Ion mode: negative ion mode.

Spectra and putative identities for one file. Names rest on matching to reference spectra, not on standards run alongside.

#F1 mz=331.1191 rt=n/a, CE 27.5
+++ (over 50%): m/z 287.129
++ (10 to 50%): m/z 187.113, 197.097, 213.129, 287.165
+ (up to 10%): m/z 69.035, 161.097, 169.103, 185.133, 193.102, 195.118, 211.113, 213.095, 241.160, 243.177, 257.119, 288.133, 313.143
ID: C18H19O6-; most likely C18H20O6 as [M-H]-. No structure assigned.

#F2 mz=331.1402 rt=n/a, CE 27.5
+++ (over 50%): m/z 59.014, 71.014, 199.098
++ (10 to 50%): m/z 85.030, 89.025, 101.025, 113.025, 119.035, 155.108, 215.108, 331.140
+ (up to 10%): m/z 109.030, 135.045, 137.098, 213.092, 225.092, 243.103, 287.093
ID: Fragment formulas: 199.098 C10H15O4-, 71.014 C3H3O2-, 59.014 C2H3O2-. C15H23O8-; most likely C15H24O8 as [M-H]-. No structure assigned.

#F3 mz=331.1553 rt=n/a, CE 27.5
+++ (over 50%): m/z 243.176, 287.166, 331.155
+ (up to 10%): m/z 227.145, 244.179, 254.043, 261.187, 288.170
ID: Fragment formulas: 287.166 C18H23O3-, 243.176 C17H23O-. C19H23O5-; most likely C19H24O5 as [M-H]-. No structure assigned.
Possible structures for C19H24O5 [M-H]- (probability): 0.18 Gibberellin A4, C=C1CC23CC1CCC2C12CCC(O)C(C)(C(=O)O1)C2C3C(=O)O; 0.82 not listed

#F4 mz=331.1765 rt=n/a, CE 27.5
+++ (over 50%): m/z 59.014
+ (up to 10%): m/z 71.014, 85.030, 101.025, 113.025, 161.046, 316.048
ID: C16H27O7-; most likely C16H28O7 as [M-H]-. No structure assigned.

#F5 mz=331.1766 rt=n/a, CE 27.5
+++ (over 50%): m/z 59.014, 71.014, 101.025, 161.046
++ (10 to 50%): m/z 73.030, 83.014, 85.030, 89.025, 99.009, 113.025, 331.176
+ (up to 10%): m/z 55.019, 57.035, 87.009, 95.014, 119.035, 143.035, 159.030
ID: C16H27O7-; most likely C16H28O7 as [M-H]-. No structure assigned. Class: Prenol lipids.

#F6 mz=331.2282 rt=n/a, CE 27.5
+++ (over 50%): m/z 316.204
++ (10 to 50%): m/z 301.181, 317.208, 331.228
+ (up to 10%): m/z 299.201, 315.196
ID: C21H31O3-; most likely C21H32O3 as [M-H]-. No structure assigned.
Possible structures for C21H32O3 [M-H]- (probability): 0.20 7beta-hydroxydeoxycryptojaponol, COc1c(C(C)C)cc2c(c1O)C1(C)CCCC(C)(C)C1CC2O; 0.08 COc1c2c(c(O)c(O)c1C(C)C)C1(C)CCCC(C)(C)C1CC2 (in silico); 0.03 COc1c(O)c(C(C)C)c(O)c2c1C1(C)CCCC(C)(C)C1CC2 (in silico); 0.69 not listed

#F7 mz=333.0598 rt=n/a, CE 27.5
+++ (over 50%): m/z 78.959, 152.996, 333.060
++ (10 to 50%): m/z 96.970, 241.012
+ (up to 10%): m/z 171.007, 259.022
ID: C9H18O11P-; most likely C9H19O11P as [M-H]-. No structure assigned.
Possible structures for C9H19O11P [M-H]- (probability): 0.49 Glycerylphosphoinositol, O=P(O)(OCC(O)CO)OC1C(O)C(O)C(O)C(O)C1O; 0.07 O=P(O)(OCC(O)CO)OC1OC(CO)C(O)C(O)C1O; 0.03 O=P(O)(OC(CO)CO)OC1C(O)C(O)C(O)C(O)C1O (in silico); 0.41 not listed

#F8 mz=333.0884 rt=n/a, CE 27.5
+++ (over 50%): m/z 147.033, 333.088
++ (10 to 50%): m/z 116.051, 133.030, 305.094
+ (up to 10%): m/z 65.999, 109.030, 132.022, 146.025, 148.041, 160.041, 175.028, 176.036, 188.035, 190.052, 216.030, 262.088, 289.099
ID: C19H13N2O4-; most likely C19H14N2O4 as [M-H]-. No structure assigned.

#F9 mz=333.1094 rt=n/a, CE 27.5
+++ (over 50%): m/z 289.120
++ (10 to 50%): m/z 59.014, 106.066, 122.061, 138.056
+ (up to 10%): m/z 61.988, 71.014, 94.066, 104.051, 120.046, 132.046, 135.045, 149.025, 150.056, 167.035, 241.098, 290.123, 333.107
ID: C16H17N2O6-; most likely C16H18N2O6 as [M-H]-. No structure assigned.

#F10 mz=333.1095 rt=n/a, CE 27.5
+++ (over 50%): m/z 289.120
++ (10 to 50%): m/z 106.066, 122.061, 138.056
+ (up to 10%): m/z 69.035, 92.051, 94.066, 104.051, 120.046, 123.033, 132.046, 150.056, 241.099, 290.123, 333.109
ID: C16H17N2O6-; most likely C16H18N2O6 as [M-H]-. No structure assigned.

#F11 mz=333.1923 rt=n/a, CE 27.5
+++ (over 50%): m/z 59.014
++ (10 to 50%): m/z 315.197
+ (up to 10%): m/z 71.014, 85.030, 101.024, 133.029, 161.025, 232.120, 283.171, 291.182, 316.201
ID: C16H29O7-; most likely C16H30O7 as [M-H]-. No structure assigned. Class: Fatty Acyls.

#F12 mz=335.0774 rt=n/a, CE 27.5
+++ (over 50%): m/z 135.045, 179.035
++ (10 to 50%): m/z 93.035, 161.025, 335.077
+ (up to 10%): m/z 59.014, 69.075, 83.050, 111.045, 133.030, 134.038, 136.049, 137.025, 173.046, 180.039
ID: Peaks explained: 179.035 C9H7O4-, 135.045 C8H7O2-. C16H15O8-; most likely C16H16O8 as [M-H]-. No structure assigned.
Possible structures for C16H16O8 [M-H]- (probability): 0.30 Dattelic acid, O=C(C=Cc1ccc(O)c(O)c1)OC1CC(C(=O)O)=CC(O)C1O; 0.10 O=C(C=Cc1ccc(O)c(O)c1)OC12CC(O)C(O)C(C1)OC2=O; 0.05 3-Caffeoylquinic acid lactone, O=C(C=Cc1ccc(O)c(O)c1)OC1CC2(O)CC(OC2=O)C1O; 0.05 4-o-caffeoylshikimic acid, O=C(C=Cc1ccc(O)c(O)c1)OC1C(O)C=C(C(=O)O)CC1O; 0.04 O=C(C=Cc1ccc(O)c(O)c1)OC1CC2(O)CC(O)C1OC2=O; 0.46 not listed

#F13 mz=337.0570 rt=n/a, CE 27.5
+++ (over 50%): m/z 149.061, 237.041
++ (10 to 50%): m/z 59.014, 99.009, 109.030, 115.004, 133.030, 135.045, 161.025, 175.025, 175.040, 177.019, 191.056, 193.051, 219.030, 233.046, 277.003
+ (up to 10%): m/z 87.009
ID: Assigned ions: 237.041 C11H9O6-, 149.061 C9H9O2-. C15H13O9-; most likely C15H14O9 as [M-H]-. No structure assigned.

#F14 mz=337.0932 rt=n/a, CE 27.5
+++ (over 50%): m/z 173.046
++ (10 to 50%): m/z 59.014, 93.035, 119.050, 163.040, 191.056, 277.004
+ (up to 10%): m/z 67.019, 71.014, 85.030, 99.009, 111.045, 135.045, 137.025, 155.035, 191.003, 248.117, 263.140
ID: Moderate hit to 4-P-Coumaroylquinic acid, O=C(C=Cc1ccc(O)cc1)OC1C(O)CC(O)(C(=O)O)CC1O; C16H18O8 as [M-H]-. The formula is firmer than the structure.

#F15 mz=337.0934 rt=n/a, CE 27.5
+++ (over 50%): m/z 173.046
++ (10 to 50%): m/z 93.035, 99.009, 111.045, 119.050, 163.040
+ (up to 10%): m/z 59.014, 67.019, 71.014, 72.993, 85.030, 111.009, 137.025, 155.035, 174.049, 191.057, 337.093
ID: C16H18O8, seen as [M-H]-. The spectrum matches 4-P-Coumaroylquinic acid, O=C(C=Cc1ccc(O)cc1)OC1C(O)CC(O)(C(=O)O)CC1O (MSI level 2).

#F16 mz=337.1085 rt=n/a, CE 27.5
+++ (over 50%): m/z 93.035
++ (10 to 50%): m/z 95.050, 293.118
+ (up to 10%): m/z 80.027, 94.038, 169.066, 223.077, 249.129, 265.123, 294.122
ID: C20H17O5-; most likely C20H18O5 as [M-H]-. No structure assigned.

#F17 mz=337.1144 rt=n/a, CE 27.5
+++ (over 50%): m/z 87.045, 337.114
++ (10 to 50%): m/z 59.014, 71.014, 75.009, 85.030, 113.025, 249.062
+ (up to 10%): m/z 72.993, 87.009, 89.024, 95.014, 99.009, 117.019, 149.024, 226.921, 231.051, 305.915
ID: C13H21O10-; most likely C13H22O10 as [M-H]-. No structure assigned.

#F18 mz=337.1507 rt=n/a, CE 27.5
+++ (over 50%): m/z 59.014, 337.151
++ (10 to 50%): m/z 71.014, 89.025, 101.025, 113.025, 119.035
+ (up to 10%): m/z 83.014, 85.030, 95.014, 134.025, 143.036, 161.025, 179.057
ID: C14H25O9-; most likely C14H26O9 as [M-H]-. No structure assigned.

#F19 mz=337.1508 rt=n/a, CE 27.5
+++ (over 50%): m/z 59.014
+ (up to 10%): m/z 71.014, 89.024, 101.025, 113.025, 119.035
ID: The ion is C14H25O9-.

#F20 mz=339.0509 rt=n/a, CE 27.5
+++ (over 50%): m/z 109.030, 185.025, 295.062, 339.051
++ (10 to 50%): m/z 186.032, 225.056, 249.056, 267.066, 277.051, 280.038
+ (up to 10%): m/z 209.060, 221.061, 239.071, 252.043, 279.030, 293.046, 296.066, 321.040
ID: The ion is C18H11O7-.
